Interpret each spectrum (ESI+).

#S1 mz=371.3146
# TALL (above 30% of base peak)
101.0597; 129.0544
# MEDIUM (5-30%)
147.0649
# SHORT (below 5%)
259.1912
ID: Composition C22H43O4+; not identified further. Estimated probability 0.97. Elutes at 17.7 min.
Fragment ions: m/z 101.0597 C5H9O2+; m/z 129.0544 C6H9O3+; m/z 147.0649 C6H11O4+; m/z 259.1912 C14H27O4+

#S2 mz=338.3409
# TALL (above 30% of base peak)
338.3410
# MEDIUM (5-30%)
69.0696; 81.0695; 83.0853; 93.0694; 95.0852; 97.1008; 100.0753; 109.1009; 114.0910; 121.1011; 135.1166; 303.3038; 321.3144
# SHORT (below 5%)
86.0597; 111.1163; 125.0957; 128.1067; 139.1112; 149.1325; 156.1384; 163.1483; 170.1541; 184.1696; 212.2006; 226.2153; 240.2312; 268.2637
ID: C22H43NO, [M+H]+: FA 22:1 amide or an isomer (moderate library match). Elutes at 17.9 min.
Fragment ions: m/z 69.0696 C5H9+; m/z 81.0695 C6H9+; m/z 83.0853 C6H11+; m/z 86.0597 C4H8NO+; m/z 93.0694 C7H9+; m/z 95.0852 C7H11+; m/z 97.1008 C7H13+; m/z 100.0753 C5H10NO+; m/z 109.1009 C8H13+; m/z 111.1163 C8H15+; m/z 114.0910 C6H12NO+; m/z 121.1011 C9H13+; m/z 125.0957 C8H13O+; m/z 128.1067 C7H14NO+; m/z 135.1166 C10H15+; m/z 139.1112 C9H15O+; m/z 149.1325 C11H17+; m/z 156.1384 C9H18NO+; m/z 163.1483 C12H19+; m/z 170.1541 C10H20NO+; m/z 184.1696 C11H22NO+; m/z 212.2006 C13H26NO+; m/z 226.2153 C14H28NO+; m/z 303.3038 C22H39+; m/z 321.3144 C22H41O+; m/z 338.3410 C22H44NO+ (precursor)

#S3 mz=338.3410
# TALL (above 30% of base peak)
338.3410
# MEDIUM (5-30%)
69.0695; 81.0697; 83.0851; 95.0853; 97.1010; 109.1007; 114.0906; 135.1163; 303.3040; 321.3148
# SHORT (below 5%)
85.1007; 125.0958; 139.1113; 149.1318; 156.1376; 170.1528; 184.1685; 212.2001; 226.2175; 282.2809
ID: Tentative: FA 22:1 amide (C22H43NO, [M+H]+). Elutes at 18.1 min.
Fragment ions: m/z 69.0695 C5H9+; m/z 81.0697 C6H9+; m/z 83.0851 C6H11+; m/z 95.0853 C7H11+; m/z 97.1010 C7H13+; m/z 109.1007 C8H13+; m/z 114.0906 C6H12NO+; m/z 135.1163 C10H15+; m/z 149.1318 C11H17+; m/z 303.3040 C22H39+; m/z 321.3148 C22H41O+; m/z 338.3410 C22H44NO+ (precursor)

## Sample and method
Sample origin: Mus musculus
Mass spectrometer: impact II
Preparation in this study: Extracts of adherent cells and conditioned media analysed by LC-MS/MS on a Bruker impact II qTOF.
Time: 3 h post exposure
Strain: RAW264.7
Treatment: unexposed control
Material: conditioned medium
Study: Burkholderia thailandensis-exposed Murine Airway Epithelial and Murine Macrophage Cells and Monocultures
